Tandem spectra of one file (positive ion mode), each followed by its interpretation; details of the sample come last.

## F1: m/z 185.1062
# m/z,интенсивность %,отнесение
51.022,79,C4H3+
53.038,100,C4H5+
54.035,54,
65.038,94,C5H5+
66.047,43,
77.039,20,C6H5+
78.037,19,
80.049,81,C5H6N+
81.051,49,
89.041,33,
93.053,26,
107.059,24,C6H7N2+ (C6H6 lost)
108.064,20,
140.045,24,
Result: Likely formula C12H12N2 ([M+H]+, ion C12H13N2+). Retention 1.8 min.

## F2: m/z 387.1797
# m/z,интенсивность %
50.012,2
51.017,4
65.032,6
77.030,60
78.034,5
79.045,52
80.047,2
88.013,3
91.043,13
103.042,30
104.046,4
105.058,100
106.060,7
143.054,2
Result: Unknown. Retention 2.0 min.

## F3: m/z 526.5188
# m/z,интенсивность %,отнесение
55.053,14,C4H7+
57.070,100,C4H9+
58.063,4,
58.072,5,
67.053,4,C5H7+
70.065,38,
71.086,22,C5H11+
73.026,6,
79.053,4,
81.068,6,C6H9+
83.086,4,
85.102,5,C6H13+
88.074,27,
106.084,6,
Result: The ion is C33H68NO3+. Retention 2.8 min.

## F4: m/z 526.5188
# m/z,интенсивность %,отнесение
55.054,12,C4H7+
57.070,100,C4H9+
58.065,4,
67.053,9,C5H7+
69.070,6,C5H9+
70.064,45,
71.086,21,C5H11+
73.028,4,C3H5O2+
81.070,6,C6H9+
85.099,9,
88.074,15,
102.090,5,
106.090,6,
109.099,3,
Result: The ion is C33H68NO3+. Retention 2.8 min.

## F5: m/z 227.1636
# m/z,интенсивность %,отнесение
55.017,100,C3H3O+
55.052,17,
56.020,14,
65.038,5,C5H5+
164.056,6,
Result: Likely formula C13H22O3 ([M+H]+, ion C13H23O3+). Retention 2.3 min.
Ranked candidates for C13H22O3 [M+H]+: 8-ethenoxyoctyl prop-2-enoate, C=COCCCCCCCCOC(=O)C=C, p=0.12 | something else, p=0.88

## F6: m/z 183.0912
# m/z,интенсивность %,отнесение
51.022,79,C4H3+
52.031,47,
63.022,100,C5H3+
65.038,57,C5H5+
77.039,80,C6H5+
89.039,83,C7H5+ (C5H6N2 lost)
113.039,74,C9H5+ (C3H6N2 lost)
114.032,43,
115.056,45,
126.045,56,
127.054,49,C10H7+ (C2H4N2 lost)
128.051,44,
139.052,77,C11H7+ (CH4N2 lost)
164.047,70,
Result: Likely formula C12H10N2 ([M+H]+, ion C12H11N2+). Retention 1.7 min.
Ranked candidates for C12H10N2 [M+H]+: 5,10-dihydrophenazine, c1ccc2c(c1)Nc1ccccc1N2, p=0.07 | 9H-carbazol-3-amine, Nc1ccc2[nH]c3ccccc3c2c1, p=0.05 | something else, p=0.88

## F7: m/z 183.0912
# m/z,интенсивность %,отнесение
51.021,50,C4H3+
53.039,37,C4H5+
63.022,100,C5H3+
65.037,29,C5H5+
66.044,41,
75.024,50,
77.037,53,
80.048,26,C5H6N+
89.036,48,
101.038,33,C8H5+ (C4H6N2 lost)
113.039,30,C9H5+ (C3H6N2 lost)
127.052,27,
140.045,27,
166.064,26,C12H8N+ (NH3 lost)
Result: Likely formula C12H10N2 ([M+H]+, ion C12H11N2+). Retention 1.7 min.
Ranked candidates for C12H10N2 [M+H]+: 5,10-dihydrophenazine, c1ccc2c(c1)Nc1ccccc1N2, p=0.07 | 9H-carbazol-3-amine, Nc1ccc2[nH]c3ccccc3c2c1, p=0.05 | something else, p=0.88

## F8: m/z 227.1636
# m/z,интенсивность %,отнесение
55.017,100,C3H3O+
55.051,26,
57.034,71,C3H5O+
163.209,4,
Result: Likely formula C13H22O3 ([M+H]+, ion C13H23O3+). Retention 2.4 min.
Ranked candidates for C13H22O3 [M+H]+: 8-ethenoxyoctyl prop-2-enoate, C=COCCCCCCCCOC(=O)C=C, p=0.12 | something else, p=0.88

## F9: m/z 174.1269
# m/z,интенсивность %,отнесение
50.016,14,
51.023,53,C4H3+
53.038,9,C4H5+
65.039,41,C5H5+
77.038,100,C6H5+ (C6H11N lost)
78.044,12,
89.038,44,C7H5+ (C5H11N lost)
91.053,33,C7H7+ (C5H9N lost)
101.039,12,C8H5+ (C4H11N lost)
102.045,13,
114.043,9,
115.053,61,C9H7+ (C3H9N lost)
116.058,14,
143.073,10,
Result: The ion is C12H16N+. Retention 2.5 min.

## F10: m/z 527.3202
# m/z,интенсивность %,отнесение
57.032,100,C3H5O+
57.068,16,
71.015,14,
71.047,41,
81.071,2,
83.048,6,
85.028,65,C4H5O2+
112.050,27,
130.074,12,
245.085,7,C7H17O9+
298.102,12,
Result: Likely formula C26H48O9 ([M+Na]+, ion C26H48NaO9+). This ion alone may not settle the call. Retention 2.4 min.

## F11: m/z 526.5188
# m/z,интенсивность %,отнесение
55.054,6,C4H7+
57.070,100,C4H9+
58.073,10,
67.054,6,C5H7+
69.072,6,
70.065,33,
71.085,27,C5H11+
83.083,3,
85.100,6,C6H13+
88.075,41,
89.075,3,
95.083,3,
98.097,3,
106.086,3,
Result: The ion is C33H68NO3+. Retention 2.9 min.

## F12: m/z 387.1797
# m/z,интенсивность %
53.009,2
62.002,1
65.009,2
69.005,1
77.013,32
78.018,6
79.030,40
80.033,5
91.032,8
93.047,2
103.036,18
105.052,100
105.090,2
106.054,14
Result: Unassigned. Retention 1.9 min.

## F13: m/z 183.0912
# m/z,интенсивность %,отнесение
51.023,95,C4H3+
53.038,29,C4H5+
63.022,100,C5H3+
65.038,44,C5H5+
76.029,31,
77.038,85,C6H5+
78.037,30,
88.032,39,
89.038,71,C7H5+ (C5H6N2 lost)
101.040,35,
113.037,51,C9H5+ (C3H6N2 lost)
127.052,50,
139.055,35,C11H7+ (CH4N2 lost)
140.053,40,
Result: Likely formula C12H10N2 ([M+H]+, ion C12H11N2+). Retention 1.7 min.
Ranked candidates for C12H10N2 [M+H]+: 5,10-dihydrophenazine, c1ccc2c(c1)Nc1ccccc1N2, p=0.20 | 9H-carbazol-3-amine, Nc1ccc2[nH]c3ccccc3c2c1, p=0.05 | something else, p=0.75

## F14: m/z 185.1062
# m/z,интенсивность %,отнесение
51.022,37,C4H3+
54.033,45,C3H4N+
55.036,16,
63.022,51,C5H3+
64.027,18,
65.038,72,C5H5+
66.044,30,
80.049,100,C5H6N+
81.051,27,
92.049,15,C6H6N+ (C6H7N lost)
108.060,16,
115.053,17,C9H7+ (C3H6N2 lost)
139.054,56,C11H7+ (CH6N2 lost)
140.046,45,
Result: Likely formula C12H12N2 ([M+H]+, ion C12H13N2+). Retention 1.8 min.
Ranked candidates for C12H12N2 [M+H]+: N-Phenyl-1,4-benzenediamine, Nc1ccc(Nc2ccccc2)cc1, p=0.22 | 2-N-phenylbenzene-1,2-diamine, Nc1ccccc1Nc1ccccc1, p=0.04 | something else, p=0.74

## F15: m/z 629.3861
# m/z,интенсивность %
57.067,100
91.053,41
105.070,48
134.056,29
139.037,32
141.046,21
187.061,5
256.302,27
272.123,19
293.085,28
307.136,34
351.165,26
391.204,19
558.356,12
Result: No confident match or formula. Retention 2.4 min.

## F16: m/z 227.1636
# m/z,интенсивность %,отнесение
55.017,100,C3H3O+
55.055,17,C4H7+
57.032,29,C3H5O+
66.044,5,
77.038,21,C6H5+
79.052,27,
Result: Likely formula C13H22O3 ([M+H]+, ion C13H23O3+). Retention 2.2 min.
Ranked candidates for C13H22O3 [M+H]+: 8-ethenoxyoctyl prop-2-enoate, C=COCCCCCCCCOC(=O)C=C, p=0.12 | something else, p=0.88

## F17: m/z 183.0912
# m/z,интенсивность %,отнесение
51.022,76,C4H3+
52.026,27,
63.023,100,C5H3+
75.022,27,
77.038,98,C6H5+
88.017,20,
88.026,17,
89.037,63,C7H5+ (C5H6N2 lost)
102.041,42,
113.042,23,
127.054,18,C10H7+ (C2H4N2 lost)
128.050,38,C9H6N+ (C3H5N lost)
139.053,24,C11H7+ (CH4N2 lost)
140.047,21,
Result: Likely formula C12H10N2 ([M+H]+, ion C12H11N2+). Retention 1.7 min.
Ranked candidates for C12H10N2 [M+H]+: 5,10-dihydrophenazine, c1ccc2c(c1)Nc1ccccc1N2, p=0.07 | 9H-carbazol-3-amine, Nc1ccc2[nH]c3ccccc3c2c1, p=0.05 | something else, p=0.88

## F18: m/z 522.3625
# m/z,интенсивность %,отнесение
55.054,31,C4H7+
57.033,24,C3H5O+
57.069,12,C4H9+
67.054,12,C5H7+
69.069,100,C5H9+
70.072,10,
71.049,79,C4H7O+
73.063,7,
79.053,7,C6H7+
81.068,7,C6H9+
83.048,7,C5H7O+
85.028,24,C4H5O2+
93.068,20,C7H9+
107.083,15,
Result: Likely formula C26H48O9 ([M+NH4]+, ion C26H52NO9+). Retention 2.4 min.
Ranked candidates for C26H48O9 [M+NH4]+: Rha-C10-C10, CCCCCCCC(CC(=O)O)OC(=O)CC(CCCCCCC)OC1OC(C)C(O)C(O)C1O, p=0.30 | something else, p=0.70

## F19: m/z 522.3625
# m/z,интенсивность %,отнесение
55.054,41,C4H7+
57.033,36,C3H5O+
57.069,17,C4H9+
61.027,7,C2H5O2+
69.069,100,C5H9+
71.049,71,C4H7O+
81.069,12,C6H9+
83.048,8,C5H7O+
83.085,21,C6H11+
85.027,49,C4H5O2+
93.068,17,C7H9+
95.085,8,C7H11+
97.064,18,C6H9O+
135.116,8,C10H15+
Result: Likely formula C26H48O9 ([M+NH4]+, ion C26H52NO9+). Retention 2.4 min.
Ranked candidates for C26H48O9 [M+NH4]+: Rha-C10-C10, CCCCCCCC(CC(=O)O)OC(=O)CC(CCCCCCC)OC1OC(C)C(O)C(O)C1O, p=0.30 | something else, p=0.70

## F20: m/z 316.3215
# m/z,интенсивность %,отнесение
55.039,25,
55.051,7,
57.069,100,C4H9+
70.064,50,
71.068,7,
71.085,6,C5H11+
88.075,30,
281.813,19,
Result: The ion is C19H42NO2+. Likely class: Fatty Acyls. Retention 2.2 min.

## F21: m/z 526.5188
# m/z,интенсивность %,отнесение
55.054,18,C4H7+
57.069,100,C4H9+
58.067,5,
67.052,4,
69.068,5,
70.065,46,
71.068,5,
71.084,34,C5H11+
73.028,9,C3H5O2+
81.069,8,C6H9+
83.086,8,C6H11+
88.076,15,
95.084,9,C7H11+
255.744,4,
Result: The ion is C33H68NO3+. Retention 2.9 min.

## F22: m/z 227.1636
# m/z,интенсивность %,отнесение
55.016,100,C3H3O+
55.054,35,C4H7+
57.033,10,C3H5O+
67.053,15,C5H7+
Result: Likely formula C13H22O3 ([M+H]+, ion C13H23O3+). Retention 2.4 min.
Ranked candidates for C13H22O3 [M+H]+: 8-ethenoxyoctyl prop-2-enoate, C=COCCCCCCCCOC(=O)C=C, p=0.12 | something else, p=0.88

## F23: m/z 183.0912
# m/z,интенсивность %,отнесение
51.023,32,C4H3+
63.022,67,C5H3+
65.038,27,C5H5+
77.037,100,C6H5+
78.045,38,
87.026,26,
89.037,53,C7H5+ (C5H6N2 lost)
101.041,40,
113.038,61,C9H5+ (C3H6N2 lost)
126.045,35,
127.052,40,C10H7+ (C2H4N2 lost)
139.054,45,C11H7+ (CH4N2 lost)
140.046,41,
154.063,29,C11H8N+ (CH3N lost)
Result: Likely formula C12H10N2 ([M+H]+, ion C12H11N2+). Retention 1.7 min.
Ranked candidates for C12H10N2 [M+H]+: 5,10-dihydrophenazine, c1ccc2c(c1)Nc1ccccc1N2, p=0.07 | 9H-carbazol-3-amine, Nc1ccc2[nH]c3ccccc3c2c1, p=0.05 | something else, p=0.88

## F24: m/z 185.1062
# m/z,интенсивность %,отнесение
50.014,15,
51.023,34,C4H3+
53.038,43,C4H5+
54.035,21,C3H4N+
65.037,30,C5H5+
66.045,50,
77.037,19,C6H5+
80.049,100,C5H6N+
81.057,30,
88.033,14,
89.037,36,C7H5+ (C5H8N2 lost)
92.048,30,C6H6N+ (C6H7N lost)
107.058,25,
113.037,18,C9H5+ (C3H8N2 lost)
Result: Likely formula C12H12N2 ([M+H]+, ion C12H13N2+). Retention 1.8 min.

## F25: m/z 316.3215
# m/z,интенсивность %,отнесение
55.053,70,C4H7+
56.055,38,
57.071,51,C4H9+
70.064,100,C4H8N+
84.081,18,C5H10N+
88.081,10,
Result: The ion is C19H42NO2+. Retention 2.3 min.

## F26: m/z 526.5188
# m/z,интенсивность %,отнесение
55.054,11,C4H7+
57.070,100,C4H9+
58.073,5,
67.054,8,C5H7+
69.070,7,C5H9+
70.064,38,
71.085,20,C5H11+
83.085,8,C6H11+
85.100,8,C6H13+
88.075,23,
102.091,14,
103.093,5,
106.084,6,
147.078,12,
Result: The ion is C33H68NO3+. Retention 2.8 min.

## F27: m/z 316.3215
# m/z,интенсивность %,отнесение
55.043,9,
55.053,22,C4H7+
57.069,100,C4H9+
57.949,2,
58.051,7,
67.051,23,
68.048,4,
70.064,87,
71.070,4,
71.084,4,C5H11+
88.076,30,
118.065,3,
156.079,5,
254.861,6,
Result: The ion is C19H42NO2+. Likely class: Fatty Acyls. Retention 2.2 min.

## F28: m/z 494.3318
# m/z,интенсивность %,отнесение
55.017,16,C3H3O+
55.054,100,C4H7+
57.033,30,C3H5O+
61.028,6,C2H5O2+
69.069,51,C5H9+
71.048,72,C4H7O+
73.027,7,C3H5O2+
79.054,11,C6H7+
81.068,7,C6H9+
83.085,20,C6H11+
85.027,34,C4H5O2+
97.064,12,C6H9O+
97.101,14,C7H13+
107.085,8,C8H11+
Result: Likely formula C24H44O9 ([M+NH4]+, ion C24H48NO9+). Retention 2.2 min.

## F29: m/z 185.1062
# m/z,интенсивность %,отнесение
51.022,100,C4H3+
53.039,83,C4H5+
54.033,18,C3H4N+
63.024,36,
64.029,22,
65.023,29,
65.039,52,C5H5+
66.047,33,
67.043,13,
75.024,24,
80.049,71,C5H6N+
88.031,18,
89.039,38,C7H5+ (C5H8N2 lost)
139.047,20,
Result: Likely formula C12H12N2 ([M+H]+, ion C12H13N2+). Retention 1.8 min.

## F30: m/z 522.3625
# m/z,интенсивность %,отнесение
55.017,9,C3H3O+
55.054,28,C4H7+
57.033,35,C3H5O+
67.054,14,C5H7+
69.070,100,C5H9+
71.049,78,C4H7O+
83.049,15,C5H7O+
83.083,22,
85.027,52,C4H5O2+
93.070,12,C7H9+
97.063,13,C6H9O+
107.084,20,C8H11+
109.100,9,C8H13+
111.116,11,C8H15+
Result: Likely formula C26H48O9 ([M+NH4]+, ion C26H52NO9+). Retention 2.4 min.
Ranked candidates for C26H48O9 [M+NH4]+: Rha-C10-C10, CCCCCCCC(CC(=O)O)OC(=O)CC(CCCCCCC)OC1OC(C)C(O)C(O)C1O, p=0.30 | something else, p=0.70

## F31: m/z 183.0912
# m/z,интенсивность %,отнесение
51.022,57,C4H3+
52.031,46,
63.023,96,C5H3+
64.029,31,
75.021,35,
77.037,100,C6H5+
89.037,71,C7H5+ (C5H6N2 lost)
90.046,32,
91.050,42,
101.037,51,C8H5+ (C4H6N2 lost)
113.037,47,C9H5+ (C3H6N2 lost)
115.053,45,C9H7+ (C3H4N2 lost)
127.050,51,
139.054,29,C11H7+ (CH4N2 lost)
Result: Likely formula C12H10N2 ([M+H]+, ion C12H11N2+). Retention 1.7 min.
Ranked candidates for C12H10N2 [M+H]+: 5,10-dihydrophenazine, c1ccc2c(c1)Nc1ccccc1N2, p=0.07 | 9H-carbazol-3-amine, Nc1ccc2[nH]c3ccccc3c2c1, p=0.05 | something else, p=0.88

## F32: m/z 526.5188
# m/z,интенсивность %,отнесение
55.054,18,C4H7+
57.070,100,C4H9+
67.052,7,
69.069,6,C5H9+
70.065,42,
71.086,19,C5H11+
72.086,7,
73.026,8,
81.069,12,C6H9+
85.100,10,C6H13+
88.075,50,
95.086,7,C7H11+
106.083,7,
139.037,5,
Result: The ion is C33H68NO3+. Retention 2.7 min.

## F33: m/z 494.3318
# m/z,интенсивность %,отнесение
55.018,22,C3H3O+
55.054,100,C4H7+
57.033,36,C3H5O+
57.070,10,C4H9+
69.069,56,C5H9+
71.049,65,C4H7O+
72.053,11,
73.065,9,C4H9O+
79.056,10,C6H7+
83.085,30,C6H11+
85.028,44,C4H5O2+
95.085,10,C7H11+
97.062,8,
97.102,9,C7H13+
Result: Likely formula C24H44O9 ([M+NH4]+, ion C24H48NO9+). Retention 2.2 min.

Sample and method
Sample origin: Antarctic bacteria
MS platform: Agilent QTOF
Preparation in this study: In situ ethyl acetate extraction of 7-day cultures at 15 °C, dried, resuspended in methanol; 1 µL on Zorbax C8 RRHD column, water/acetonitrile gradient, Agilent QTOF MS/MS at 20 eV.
Treatment: sodium nitroprusside (SNP)
Medium: CGA
Study: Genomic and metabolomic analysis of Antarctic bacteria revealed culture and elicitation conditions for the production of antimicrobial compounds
Keywords: Metabolome, Antarctic, Bacteria
